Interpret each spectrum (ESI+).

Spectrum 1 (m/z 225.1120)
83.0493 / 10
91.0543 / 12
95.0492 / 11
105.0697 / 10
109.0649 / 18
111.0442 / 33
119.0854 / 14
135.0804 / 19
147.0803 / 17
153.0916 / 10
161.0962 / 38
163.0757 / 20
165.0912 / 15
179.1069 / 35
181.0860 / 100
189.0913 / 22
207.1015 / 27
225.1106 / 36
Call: C12H17O4+; most likely C12H16O4 as [M+H]+. No structure assigned. tR 1.9 min.
Assigned peaks: m/z 225.1106 C12H17O4+ (precursor); m/z 207.1015 C12H15O3+ loss of H2O; m/z 189.0913 C12H13O2+ loss of 2 H2O; m/z 181.0860 C10H13O3+ loss of C2H4O; m/z 179.1069 C11H15O2+ loss of CH2O2; m/z 165.0912 C10H13O2+ loss of C2H4O2; m/z 163.0757 C10H11O2+ loss of C2H6O2; m/z 161.0962 C11H13O+ loss of CH2O2 + H2O; m/z 153.0916 C9H13O2+ loss of C3H4O2; m/z 147.0803 C10H11O+ loss of C2H6O3; m/z 135.0804 C9H11O+ loss of C3H6O3; m/z 119.0854 C9H11+; m/z 111.0442 C6H7O2+; m/z 109.0649 C7H9O+; m/z 105.0697 C8H9+; m/z 95.0492 C6H7O+; m/z 91.0543 C7H7+; m/z 83.0493 C5H7O+

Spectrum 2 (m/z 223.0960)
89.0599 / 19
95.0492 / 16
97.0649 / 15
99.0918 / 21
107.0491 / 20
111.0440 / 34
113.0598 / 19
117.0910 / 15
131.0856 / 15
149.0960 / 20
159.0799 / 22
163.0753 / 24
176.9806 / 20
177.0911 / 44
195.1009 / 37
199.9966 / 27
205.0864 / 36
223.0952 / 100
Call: Composition C12H15O4+; not identified further. tR 1.9 min.
Assigned peaks: m/z 223.0952 C12H15O4+ (precursor); m/z 205.0864 C12H13O3+ loss of H2O; m/z 195.1009 C11H15O3+ loss of CO; m/z 177.0911 C11H13O2+ loss of CH2O2; m/z 163.0753 C10H11O2+ loss of C2H4O2; m/z 159.0799 C11H11O+ loss of CH2O2 + H2O; m/z 149.0960 C10H13O+ loss of C2H2O3; m/z 131.0856 C10H11+ loss of C2H4O4; m/z 113.0598 C6H9O2+; m/z 111.0440 C6H7O2+; m/z 107.0491 C7H7O+; m/z 97.0649 C6H9O+; m/z 95.0492 C6H7O+; m/z 89.0599 C4H9O2+

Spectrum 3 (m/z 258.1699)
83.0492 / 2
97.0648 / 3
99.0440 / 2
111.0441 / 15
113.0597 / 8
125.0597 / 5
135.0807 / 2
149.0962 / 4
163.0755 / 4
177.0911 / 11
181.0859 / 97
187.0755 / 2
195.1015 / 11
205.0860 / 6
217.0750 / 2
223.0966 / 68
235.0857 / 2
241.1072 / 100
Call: No confident match or formula. tR 1.9 min.

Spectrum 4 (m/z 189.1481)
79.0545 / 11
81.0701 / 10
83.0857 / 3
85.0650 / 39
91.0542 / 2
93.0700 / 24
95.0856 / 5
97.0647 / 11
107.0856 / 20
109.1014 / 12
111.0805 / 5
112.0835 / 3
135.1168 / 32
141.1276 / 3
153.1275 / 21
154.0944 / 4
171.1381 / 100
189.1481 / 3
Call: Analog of gamma-Decalactone (CCCCCCC1CCC(=O)O1); mass difference +18.0106, +H2O. Ion formula C10H21O3+. Treat the relationship as a lead only. tR 2.0 min.
Assigned peaks: m/z 189.1481 C10H21O3+ (precursor); m/z 171.1381 C10H19O2+ loss of H2O; m/z 153.1275 C10H17O+ loss of 2 H2O; m/z 135.1168 C10H15+ loss of 3 H2O; m/z 111.0805 C7H11O+ loss of C3H10O2; m/z 109.1014 C8H13+ loss of C2H8O3; m/z 107.0856 C8H11+ loss of C2H10O3; m/z 97.0647 C6H9O+ loss of C4H12O2; m/z 95.0856 C7H11+ loss of C3H10O3; m/z 93.0700 C7H9+ loss of C3H12O3; m/z 91.0542 C7H7+ loss of C3H14O3; m/z 85.0650 C5H9O+; m/z 83.0857 C6H11+; m/z 81.0701 C6H9+; m/z 79.0545 C6H7+

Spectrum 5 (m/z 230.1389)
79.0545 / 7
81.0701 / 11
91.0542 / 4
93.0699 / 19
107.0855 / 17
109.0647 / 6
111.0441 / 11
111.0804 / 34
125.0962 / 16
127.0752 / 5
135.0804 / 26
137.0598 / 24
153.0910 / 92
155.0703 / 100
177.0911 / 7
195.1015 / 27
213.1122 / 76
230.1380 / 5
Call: C11H20NO4+; most likely C11H16O4 as [M+NH4]+. No structure assigned. tR 2.0 min.
Assigned peaks: m/z 230.1380 C11H20NO4+ (precursor); m/z 213.1122 C11H17O4+ loss of NH3; m/z 195.1015 C11H15O3+ loss of H2O + NH3; m/z 177.0911 C11H13O2+ loss of 2 H2O + NH3; m/z 155.0703 C8H11O3+ loss of C3H9NO; m/z 153.0910 C9H13O2+ loss of C2H7NO2; m/z 137.0598 C8H9O2+ loss of C3H11NO2; m/z 135.0804 C9H11O+ loss of C2H9NO3; m/z 127.0752 C7H11O2+; m/z 125.0962 C8H13O+; m/z 111.0804 C7H11O+; m/z 111.0441 C6H7O2+; m/z 109.0647 C7H9O+; m/z 107.0855 C8H11+; m/z 93.0699 C7H9+; m/z 91.0542 C7H7+; m/z 81.0701 C6H9+; m/z 79.0545 C6H7+

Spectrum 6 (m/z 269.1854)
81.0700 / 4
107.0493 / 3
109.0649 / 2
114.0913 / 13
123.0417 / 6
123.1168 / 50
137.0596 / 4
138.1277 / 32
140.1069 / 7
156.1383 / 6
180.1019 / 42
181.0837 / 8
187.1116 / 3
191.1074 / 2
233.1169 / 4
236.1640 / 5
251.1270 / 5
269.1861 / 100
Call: Composition C14H25N2O3+; not identified further. tR 2.0 min.
Assigned peaks: m/z 269.1861 C14H25N2O3+ (precursor); m/z 191.1074 C12H15O2+ loss of C2H10N2O; m/z 187.1116 C13H15O+ loss of CH10N2O2; m/z 180.1019 C10H14NO2+ loss of C4H11NO; m/z 156.1383 C9H18NO+; m/z 140.1069 C8H14NO+; m/z 138.1277 C9H16N+; m/z 137.0596 C8H9O2+; m/z 123.1168 C9H15+; m/z 114.0913 C6H12NO+; m/z 109.0649 C7H9O+; m/z 107.0493 C7H7O+; m/z 81.0700 C6H9+
Candidates for C14H24N2O3 [M+H]+, with the chance of each: CC1CC(=O)N(C2CC(C)(C)N(O)C(C)(C)C2)C1=O, p=10%; something else, p=90%

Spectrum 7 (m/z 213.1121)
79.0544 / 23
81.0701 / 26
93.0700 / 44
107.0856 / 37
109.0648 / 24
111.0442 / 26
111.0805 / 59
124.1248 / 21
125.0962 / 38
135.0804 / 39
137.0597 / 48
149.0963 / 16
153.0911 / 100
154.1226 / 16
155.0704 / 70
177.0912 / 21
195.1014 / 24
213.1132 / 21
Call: Composition C11H17O4+; not identified further. tR 2.0 min.
Assigned peaks: m/z 213.1132 C11H17O4+ (precursor); m/z 195.1014 C11H15O3+ loss of H2O; m/z 177.0912 C11H13O2+ loss of 2 H2O; m/z 155.0704 C8H11O3+ loss of C3H6O; m/z 153.0911 C9H13O2+ loss of C2H4O2; m/z 149.0963 C10H13O+ loss of CH2O2 + H2O; m/z 137.0597 C8H9O2+ loss of C3H8O2; m/z 135.0804 C9H11O+ loss of C2H6O3; m/z 125.0962 C8H13O+ loss of C3H4O3; m/z 111.0805 C7H11O+; m/z 111.0442 C6H7O2+; m/z 109.0648 C7H9O+; m/z 107.0856 C8H11+; m/z 93.0700 C7H9+; m/z 81.0701 C6H9+; m/z 79.0544 C6H7+

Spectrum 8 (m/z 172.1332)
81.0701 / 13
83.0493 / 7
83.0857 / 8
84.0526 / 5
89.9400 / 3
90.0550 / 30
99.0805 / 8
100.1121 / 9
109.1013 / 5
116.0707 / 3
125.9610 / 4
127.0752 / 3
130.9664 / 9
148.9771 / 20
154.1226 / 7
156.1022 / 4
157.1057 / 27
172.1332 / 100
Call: Composition C9H18NO2+; not identified further. tR 2.0 min.
Assigned peaks: m/z 172.1332 C9H18NO2+ (precursor); m/z 156.1022 C8H14NO2+ loss of CH4; m/z 154.1226 C9H16NO+ loss of H2O; m/z 127.0752 C7H11O2+ loss of C2H7N; m/z 116.0707 C5H10NO2+ loss of C4H8; m/z 109.1013 C8H13+ loss of CH5NO2; m/z 100.1121 C6H14N+ loss of C3H4O2; m/z 99.0805 C6H11O+ loss of C3H7NO; m/z 90.0550 C3H8NO2+ loss of C6H10; m/z 83.0857 C6H11+ loss of C3H7NO2; m/z 83.0493 C5H7O+ loss of C4H11NO; m/z 81.0701 C6H9+ loss of C3H9NO2

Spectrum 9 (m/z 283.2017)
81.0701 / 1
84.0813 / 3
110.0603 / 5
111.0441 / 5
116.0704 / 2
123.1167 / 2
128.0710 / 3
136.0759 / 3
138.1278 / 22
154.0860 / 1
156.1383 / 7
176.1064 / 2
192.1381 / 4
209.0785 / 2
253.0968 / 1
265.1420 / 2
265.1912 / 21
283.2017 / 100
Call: Composition C15H27N2O3+; not identified further. tR 2.1 min.
Assigned peaks: m/z 283.2017 C15H27N2O3+ (precursor); m/z 265.1912 C15H25N2O2+ loss of H2O; m/z 192.1381 C12H18NO+ loss of C3H9NO2; m/z 156.1383 C9H18NO+; m/z 154.0860 C8H12NO2+; m/z 138.1278 C9H16N+; m/z 136.0759 C8H10NO+; m/z 128.0710 C6H10NO2+; m/z 123.1167 C9H15+; m/z 116.0704 C5H10NO2+; m/z 111.0441 C6H7O2+; m/z 110.0603 C6H8NO+; m/z 84.0813 C5H10N+; m/z 81.0701 C6H9+

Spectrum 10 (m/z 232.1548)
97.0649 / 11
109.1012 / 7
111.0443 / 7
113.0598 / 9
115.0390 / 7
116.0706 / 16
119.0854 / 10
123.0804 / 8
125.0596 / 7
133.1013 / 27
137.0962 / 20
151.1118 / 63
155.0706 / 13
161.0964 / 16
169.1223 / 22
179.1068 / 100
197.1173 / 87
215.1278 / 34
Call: Composition C11H22NO4+; not identified further. tR 2.1 min.
Assigned peaks: m/z 215.1278 C11H19O4+ loss of NH3; m/z 197.1173 C11H17O3+ loss of H2O + NH3; m/z 179.1068 C11H15O2+ loss of 2 H2O + NH3; m/z 169.1223 C10H17O2+ loss of CH5NO2; m/z 161.0964 C11H13O+ loss of H9NO3; m/z 155.0706 C8H11O3+ loss of C3H11NO; m/z 151.1118 C10H15O+ loss of CH7NO3; m/z 137.0962 C9H13O+ loss of C2H9NO3; m/z 133.1013 C10H13+ loss of CH9NO4; m/z 125.0596 C7H9O2+; m/z 123.0804 C8H11O+; m/z 119.0854 C9H11+; m/z 115.0390 C5H7O3+; m/z 113.0598 C6H9O2+; m/z 111.0443 C6H7O2+; m/z 109.1012 C8H13+; m/z 97.0649 C6H9O+

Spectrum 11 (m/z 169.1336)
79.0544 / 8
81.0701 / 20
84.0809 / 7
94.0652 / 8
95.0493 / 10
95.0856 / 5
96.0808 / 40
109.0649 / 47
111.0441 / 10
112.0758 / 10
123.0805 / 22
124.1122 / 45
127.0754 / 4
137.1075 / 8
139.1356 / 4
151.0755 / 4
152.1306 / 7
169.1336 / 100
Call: C9H17N2O+; most likely C9H16N2O as [M+H]+. No structure assigned. tR 2.1 min.
Assigned peaks: m/z 169.1336 C9H17N2O+ (precursor); m/z 137.1075 C8H13N2+ loss of CH4O; m/z 124.1122 C8H14N+ loss of CH3NO; m/z 123.0805 C8H11O+ loss of CH6N2; m/z 112.0758 C6H10NO+ loss of C3H7N; m/z 109.0649 C7H9O+ loss of C2H8N2; m/z 96.0808 C6H10N+ loss of C3H7NO; m/z 95.0856 C7H11+ loss of C2H6N2O; m/z 95.0493 C6H7O+ loss of C3H10N2; m/z 94.0652 C6H8N+ loss of C3H9NO; m/z 84.0809 C5H10N+ loss of C4H7NO; m/z 81.0701 C6H9+ loss of C3H8N2O; m/z 79.0544 C6H7+ loss of C3H10N2O

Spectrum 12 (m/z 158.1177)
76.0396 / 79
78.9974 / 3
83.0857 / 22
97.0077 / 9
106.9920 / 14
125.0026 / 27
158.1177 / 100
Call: C8H16NO2+; most likely C8H15NO2 as [M+H]+. No structure assigned. Likely class: Carboxylic acids and derivatives. tR 2.1 min.
Assigned peaks: m/z 158.1177 C8H16NO2+ (precursor); m/z 83.0857 C6H11+ loss of C2H5NO2; m/z 76.0396 C2H6NO2+ loss of C6H10
Candidates for C8H15NO2 [M+H]+, with the chance of each: N-cyclohexylglycine, O=C(O)CNC1CCCCC1, p=38%; something else, p=62%

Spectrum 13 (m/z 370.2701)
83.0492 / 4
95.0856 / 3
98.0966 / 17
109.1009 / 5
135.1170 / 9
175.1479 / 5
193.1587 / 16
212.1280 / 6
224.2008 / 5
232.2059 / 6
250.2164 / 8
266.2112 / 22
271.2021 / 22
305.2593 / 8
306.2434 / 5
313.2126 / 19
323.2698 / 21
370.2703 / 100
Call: C19H36N3O4+; most likely C19H35N3O4 as [M+H]+. No structure assigned. tR 2.1 min.
Assigned peaks: m/z 370.2703 C19H36N3O4+ (precursor); m/z 313.2126 C16H29N2O4+ loss of C3H7N; m/z 271.2021 C14H27N2O3+ loss of C5H9NO; m/z 266.2112 C16H28NO2+; m/z 250.2164 C16H28NO+; m/z 232.2059 C16H26N+; m/z 224.2008 C14H26NO+; m/z 212.1280 C11H18NO3+; m/z 193.1587 C13H21O+; m/z 175.1479 C13H19+; m/z 135.1170 C10H15+; m/z 109.1009 C8H13+; m/z 98.0966 C6H12N+; m/z 95.0856 C7H11+; m/z 83.0492 C5H7O+

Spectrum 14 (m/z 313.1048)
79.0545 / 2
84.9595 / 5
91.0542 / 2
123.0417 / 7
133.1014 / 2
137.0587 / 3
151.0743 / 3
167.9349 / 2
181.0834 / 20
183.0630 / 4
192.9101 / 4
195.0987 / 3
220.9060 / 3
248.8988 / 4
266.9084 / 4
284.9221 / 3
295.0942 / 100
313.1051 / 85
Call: Composition C16H18NaO5+; not identified further. Another ion of the same compound would help confirm this. tR 2.2 min.
Assigned peaks: m/z 313.1051 C16H18NaO5+ (precursor); m/z 295.0942 C16H16NaO4+ loss of H2O; m/z 183.0630 C7H12NaO4+; m/z 181.0834 C8H14NaO3+; m/z 123.0417 C5H8NaO2+

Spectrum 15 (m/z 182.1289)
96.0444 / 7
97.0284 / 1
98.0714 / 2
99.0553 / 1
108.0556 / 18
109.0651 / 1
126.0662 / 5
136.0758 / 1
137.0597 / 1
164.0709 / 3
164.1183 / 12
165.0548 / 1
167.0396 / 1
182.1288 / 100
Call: C9H16N3O+; most likely C9H15N3O as [M+H]+. No structure assigned. tR 2.2 min.
Assigned peaks: m/z 182.1288 C9H16N3O+ (precursor); m/z 164.1183 C9H14N3+ loss of H2O; m/z 136.0758 C8H10NO+ loss of CH6N2; m/z 126.0662 C5H8N3O+ loss of C4H8; m/z 108.0556 C5H6N3+ loss of C4H10O; m/z 99.0553 C4H7N2O+ loss of C5H9N; m/z 98.0714 C4H8N3+ loss of C5H8O; m/z 96.0444 C5H6NO+ loss of C4H10N2

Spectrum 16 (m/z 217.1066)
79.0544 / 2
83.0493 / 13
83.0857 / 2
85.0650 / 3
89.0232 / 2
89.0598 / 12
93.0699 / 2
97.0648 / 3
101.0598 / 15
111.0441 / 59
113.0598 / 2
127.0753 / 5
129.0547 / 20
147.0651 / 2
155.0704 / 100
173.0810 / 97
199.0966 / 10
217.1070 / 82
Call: Composition C10H17O5+; not identified further. tR 2.3 min.
Assigned peaks: m/z 217.1070 C10H17O5+ (precursor); m/z 199.0966 C10H15O4+ loss of H2O; m/z 173.0810 C8H13O4+ loss of C2H4O; m/z 155.0704 C8H11O3+ loss of C2H6O2; m/z 129.0547 C6H9O3+ loss of C4H8O2; m/z 127.0753 C7H11O2+ loss of C3H6O3; m/z 111.0441 C6H7O2+; m/z 101.0598 C5H9O2+; m/z 89.0598 C4H9O2+; m/z 83.0493 C5H7O+

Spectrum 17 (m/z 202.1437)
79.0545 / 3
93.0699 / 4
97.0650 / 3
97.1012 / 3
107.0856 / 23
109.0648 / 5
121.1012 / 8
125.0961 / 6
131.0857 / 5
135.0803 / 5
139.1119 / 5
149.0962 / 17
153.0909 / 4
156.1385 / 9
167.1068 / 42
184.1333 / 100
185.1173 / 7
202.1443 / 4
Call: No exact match. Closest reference: a known compound, NCC1(CC(=O)O)CC2CCC2C1 ([M+H]+ 184.1332), shifted by +18.0106 (+H2O). That gives C10H20NO3+. The link is tentative. tR 2.4 min.
Assigned peaks: m/z 202.1443 C10H20NO3+ (precursor); m/z 185.1173 C10H17O3+ loss of NH3; m/z 184.1333 C10H18NO2+ loss of H2O; m/z 167.1068 C10H15O2+ loss of H2O + NH3; m/z 149.0962 C10H13O+ loss of 2 H2O + NH3; m/z 139.1119 C9H15O+ loss of CH5NO2; m/z 131.0857 C10H11+ loss of H9NO3; m/z 125.0961 C8H13O+ loss of C2H7NO2; m/z 121.1012 C9H13+ loss of CH7NO3; m/z 109.0648 C7H9O+ loss of C3H11NO2; m/z 107.0856 C8H11+ loss of C2H9NO3; m/z 97.0650 C6H9O+; m/z 93.0699 C7H9+; m/z 79.0545 C6H7+

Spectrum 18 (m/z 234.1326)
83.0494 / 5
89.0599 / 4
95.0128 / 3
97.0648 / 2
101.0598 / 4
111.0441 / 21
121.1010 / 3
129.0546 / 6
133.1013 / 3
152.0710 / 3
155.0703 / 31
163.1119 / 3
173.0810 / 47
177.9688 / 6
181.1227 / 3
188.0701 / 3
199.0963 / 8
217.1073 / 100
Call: Composition C10H20NO5+; not identified further. tR 2.4 min.
Assigned peaks: m/z 217.1073 C10H17O5+ loss of NH3; m/z 199.0963 C10H15O4+ loss of H2O + NH3; m/z 173.0810 C8H13O4+ loss of C2H7NO; m/z 155.0703 C8H11O3+ loss of C2H9NO2; m/z 129.0546 C6H9O3+; m/z 111.0441 C6H7O2+; m/z 83.0494 C5H7O+

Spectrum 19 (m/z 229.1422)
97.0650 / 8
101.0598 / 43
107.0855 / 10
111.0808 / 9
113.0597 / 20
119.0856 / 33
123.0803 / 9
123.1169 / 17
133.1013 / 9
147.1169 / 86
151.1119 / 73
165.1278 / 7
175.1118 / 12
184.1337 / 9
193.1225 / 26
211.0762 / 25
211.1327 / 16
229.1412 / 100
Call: C12H21O4+; most likely C12H20O4 as [M+H]+. No structure assigned. tR 2.4 min.
Assigned peaks: m/z 229.1412 C12H21O4+ (precursor); m/z 211.1327 C12H19O3+ loss of H2O; m/z 193.1225 C12H17O2+ loss of 2 H2O; m/z 175.1118 C12H15O+ loss of 3 H2O; m/z 165.1278 C11H17O+ loss of CH2O2 + H2O; m/z 151.1119 C10H15O+ loss of C2H6O3; m/z 147.1169 C11H15+ loss of CH6O4; m/z 133.1013 C10H13+ loss of C2H8O4; m/z 123.1169 C9H15+; m/z 123.0803 C8H11O+; m/z 119.0856 C9H11+; m/z 113.0597 C6H9O2+; m/z 111.0808 C7H11O+; m/z 107.0855 C8H11+; m/z 101.0598 C5H9O2+; m/z 97.0650 C6H9O+

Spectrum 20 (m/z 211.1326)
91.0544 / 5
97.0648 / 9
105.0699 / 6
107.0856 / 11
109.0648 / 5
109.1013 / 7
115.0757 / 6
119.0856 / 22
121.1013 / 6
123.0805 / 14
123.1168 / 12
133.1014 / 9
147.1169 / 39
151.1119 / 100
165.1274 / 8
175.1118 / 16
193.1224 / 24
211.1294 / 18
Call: Composition C12H19O3+; not identified further. tR 2.4 min.
Assigned peaks: m/z 193.1224 C12H17O2+ loss of H2O; m/z 175.1118 C12H15O+ loss of 2 H2O; m/z 165.1274 C11H17O+ loss of CH2O2; m/z 151.1119 C10H15O+ loss of C2H4O2; m/z 147.1169 C11H15+ loss of CH2O2 + H2O; m/z 133.1014 C10H13+ loss of C2H6O3; m/z 123.1168 C9H15+ loss of C3H4O3; m/z 123.0805 C8H11O+ loss of C4H8O2; m/z 121.1013 C9H13+ loss of C3H6O3; m/z 119.0856 C9H11+ loss of C3H8O3; m/z 115.0757 C6H11O2+ loss of C6H8O; m/z 109.1013 C8H13+; m/z 109.0648 C7H9O+; m/z 107.0856 C8H11+; m/z 105.0699 C8H9+; m/z 97.0648 C6H9O+; m/z 91.0544 C7H7+

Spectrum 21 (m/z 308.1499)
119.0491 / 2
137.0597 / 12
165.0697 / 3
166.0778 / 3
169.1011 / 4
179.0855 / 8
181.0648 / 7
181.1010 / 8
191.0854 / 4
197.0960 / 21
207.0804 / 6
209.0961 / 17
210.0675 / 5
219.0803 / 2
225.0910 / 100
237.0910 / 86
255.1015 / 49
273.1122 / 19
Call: Composition C16H22NO5+; not identified further. tR 2.4 min.
Assigned peaks: m/z 273.1122 C16H17O4+ loss of H2O + NH3; m/z 255.1015 C16H15O3+ loss of 2 H2O + NH3; m/z 237.0910 C16H13O2+ loss of H9NO3; m/z 225.0910 C15H13O2+ loss of CH9NO3; m/z 209.0961 C15H13O+ loss of CH9NO4; m/z 207.0804 C15H11O+; m/z 197.0960 C14H13O+; m/z 181.1010 C14H13+; m/z 181.0648 C13H9O+; m/z 179.0855 C14H11+; m/z 169.1011 C13H13+; m/z 137.0597 C8H9O2+
Candidates for C16H18O5 [M+NH4]+, with the chance of each: OCc1cc(Cc2cc(CO)c(O)c(CO)c2)ccc1O, p=13%; OCc1cc(Cc2cccc(CO)c2O)cc(CO)c1O, p=8%; OCc1cc(CO)c(O)c(Cc2cccc(CO)c2O)c1, p=8%; OCc1cccc(Oc2cccc(CO)c2CO)c1CO, p=3%; something else, p=68%

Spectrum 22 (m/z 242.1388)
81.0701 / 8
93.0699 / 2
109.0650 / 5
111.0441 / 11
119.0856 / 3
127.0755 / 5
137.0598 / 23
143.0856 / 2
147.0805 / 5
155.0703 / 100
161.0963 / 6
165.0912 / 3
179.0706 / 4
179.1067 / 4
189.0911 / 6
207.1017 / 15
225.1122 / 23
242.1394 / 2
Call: Composition C12H20NO4+; not identified further. tR 2.4 min.
Assigned peaks: m/z 242.1394 C12H20NO4+ (precursor); m/z 225.1122 C12H17O4+ loss of NH3; m/z 207.1017 C12H15O3+ loss of H2O + NH3; m/z 189.0911 C12H13O2+ loss of 2 H2O + NH3; m/z 179.1067 C11H15O2+ loss of CH5NO2; m/z 161.0963 C11H13O+ loss of CH7NO3; m/z 155.0703 C8H11O3+ loss of C4H9NO; m/z 147.0805 C10H11O+ loss of C2H9NO3; m/z 137.0598 C8H9O2+; m/z 127.0755 C7H11O2+; m/z 111.0441 C6H7O2+; m/z 109.0650 C7H9O+; m/z 81.0701 C6H9+

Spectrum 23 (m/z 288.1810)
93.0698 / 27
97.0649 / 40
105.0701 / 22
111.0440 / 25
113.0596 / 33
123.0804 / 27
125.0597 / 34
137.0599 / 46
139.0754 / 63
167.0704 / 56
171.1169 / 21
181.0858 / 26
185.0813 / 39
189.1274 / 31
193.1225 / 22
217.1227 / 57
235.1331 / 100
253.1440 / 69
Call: C14H26NO5+; most likely C14H22O5 as [M+NH4]+. No structure assigned. tR 2.4 min.
Assigned peaks: m/z 253.1440 C14H21O4+ loss of H2O + NH3; m/z 235.1331 C14H19O3+ loss of 2 H2O + NH3; m/z 217.1227 C14H17O2+ loss of H9NO3; m/z 193.1225 C12H17O2+ loss of C2H9NO3; m/z 189.1274 C13H17O+ loss of CH9NO4; m/z 185.0813 C9H13O4+; m/z 171.1169 C13H15+; m/z 139.0754 C8H11O2+; m/z 137.0599 C8H9O2+; m/z 125.0597 C7H9O2+; m/z 123.0804 C8H11O+; m/z 113.0596 C6H9O2+; m/z 111.0440 C6H7O2+; m/z 105.0701 C8H9+; m/z 97.0649 C6H9O+; m/z 93.0698 C7H9+

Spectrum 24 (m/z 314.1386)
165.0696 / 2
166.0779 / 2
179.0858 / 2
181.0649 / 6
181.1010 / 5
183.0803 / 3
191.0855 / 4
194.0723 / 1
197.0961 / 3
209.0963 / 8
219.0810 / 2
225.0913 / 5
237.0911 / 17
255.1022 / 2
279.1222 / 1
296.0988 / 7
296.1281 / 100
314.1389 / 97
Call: C18H20NO4+; most likely C18H19NO4 as [M+H]+. No structure assigned. tR 2.4 min.
Assigned peaks: m/z 314.1389 C18H20NO4+ (precursor); m/z 296.1281 C18H18NO3+ loss of H2O; m/z 237.0911 C16H13O2+ loss of C2H7NO2; m/z 225.0913 C15H13O2+ loss of C3H7NO2; m/z 209.0963 C15H13O+; m/z 181.1010 C14H13+; m/z 181.0649 C13H9O+
Candidates for C18H19NO4 [M+H]+, with the chance of each: CN1CCC23c4c5ccc(CO)c4OC2C(=O)C=CC3(O)C1C5, p=13%; C=C1CCC2(O)C3Cc4ccc(O)c5c4C2(CCN3C=O)C1O5, p=4%; CN1CCC23c4c5ccc(O)c4OC2(C)C(=O)C=CC3(O)C1C5, p=3%; something else, p=80%

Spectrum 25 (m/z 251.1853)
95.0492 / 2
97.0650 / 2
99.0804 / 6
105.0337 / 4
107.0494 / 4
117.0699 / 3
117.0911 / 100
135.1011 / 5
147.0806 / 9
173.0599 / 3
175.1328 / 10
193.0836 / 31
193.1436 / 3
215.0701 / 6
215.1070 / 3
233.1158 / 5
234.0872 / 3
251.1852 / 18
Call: C12H27O5+; most likely C12H26O5 as [M+H]+. No structure assigned. Likely class: Organooxygen compounds. tR 2.4 min.
Assigned peaks: m/z 251.1852 C12H27O5+ (precursor); m/z 175.1328 C9H19O3+ loss of C3H8O2; m/z 135.1011 C6H15O3+; m/z 117.0911 C6H13O2+; m/z 107.0494 C7H7O+; m/z 99.0804 C6H11O+
Candidates for C12H26O5 [M+H]+, with the chance of each: Tetrapropylene glycol, CC(O)COC(C)COC(C)COC(C)CO, p=16%; 3-[3-[3-(3-hydroxypropoxy)propoxy]propoxy]propan-1-ol, OCCCOCCCOCCCOCCCO, p=7%; CC(O)COC(C)COCC(C)OCC(C)O, p=6%; CC(O)COCC(C)OC(C)COCC(C)O, p=4%; something else, p=67%

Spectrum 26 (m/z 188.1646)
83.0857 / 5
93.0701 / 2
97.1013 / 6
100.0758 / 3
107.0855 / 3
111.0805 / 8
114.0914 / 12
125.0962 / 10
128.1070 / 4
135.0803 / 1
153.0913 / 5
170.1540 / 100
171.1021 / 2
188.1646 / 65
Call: C10H22NO2+; most likely C10H21NO2 as [M+H]+. No structure assigned. tR 2.5 min.
Assigned peaks: m/z 188.1646 C10H22NO2+ (precursor); m/z 170.1540 C10H20NO+ loss of H2O; m/z 125.0962 C8H13O+ loss of C2H9NO; m/z 114.0914 C6H12NO+ loss of C4H10O; m/z 111.0805 C7H11O+ loss of C3H11NO; m/z 97.1013 C7H13+ loss of C3H9NO2; m/z 83.0857 C6H11+

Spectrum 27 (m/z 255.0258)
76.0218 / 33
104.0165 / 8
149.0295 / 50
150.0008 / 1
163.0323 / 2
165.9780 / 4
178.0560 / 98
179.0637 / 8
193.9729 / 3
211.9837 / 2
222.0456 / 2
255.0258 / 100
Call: Best ion formula, uncertain: C10H11N2O2S2+. tR 2.5 min.
Assigned peaks: m/z 255.0258 C10H11N2O2S2+ (precursor); m/z 179.0637 C9H11N2S+ loss of CO2S; m/z 104.0165 C3H6NOS+; m/z 76.0218 C2H6NS+

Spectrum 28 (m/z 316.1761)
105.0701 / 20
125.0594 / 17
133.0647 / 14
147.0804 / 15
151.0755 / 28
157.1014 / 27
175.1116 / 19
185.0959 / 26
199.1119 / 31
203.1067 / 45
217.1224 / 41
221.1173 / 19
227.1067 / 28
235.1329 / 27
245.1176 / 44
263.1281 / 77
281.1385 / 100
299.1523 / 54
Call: C15H26NO6+; most likely C15H22O6 as [M+NH4]+. No structure assigned. tR 2.5 min.
Assigned peaks: m/z 281.1385 C15H21O5+ loss of H2O + NH3; m/z 263.1281 C15H19O4+ loss of 2 H2O + NH3; m/z 245.1176 C15H17O3+ loss of H9NO3; m/z 235.1329 C14H19O3+ loss of CH7NO3; m/z 227.1067 C15H15O2+ loss of H11NO4; m/z 221.1173 C13H17O3+ loss of C2H9NO3; m/z 217.1224 C14H17O2+ loss of CH9NO4; m/z 203.1067 C13H15O2+; m/z 199.1119 C14H15O+; m/z 185.0959 C13H13O+; m/z 175.1116 C12H15O+; m/z 157.1014 C12H13+; m/z 151.0755 C9H11O2+; m/z 147.0804 C10H11O+; m/z 133.0647 C9H9O+; m/z 125.0594 C7H9O2+; m/z 105.0701 C8H9+

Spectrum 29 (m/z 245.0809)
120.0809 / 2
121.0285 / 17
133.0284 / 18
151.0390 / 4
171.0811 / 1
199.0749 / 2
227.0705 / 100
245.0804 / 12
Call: C14H13O4+; most likely C14H12O4 as [M+H]+. No structure assigned. Likely class: Benzene and substituted derivatives. tR 2.5 min.
Assigned peaks: m/z 245.0804 C14H13O4+ (precursor); m/z 227.0705 C14H11O3+ loss of H2O; m/z 151.0390 C8H7O3+ loss of C6H6O; m/z 133.0284 C8H5O2+; m/z 121.0285 C7H5O2+

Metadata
Organism or sample type: Marinobacter
Mass spectrometer: Q Exactive
Preparation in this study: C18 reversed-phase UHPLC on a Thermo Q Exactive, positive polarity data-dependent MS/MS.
Study: Bacterial inhibitory zone exp 20190118
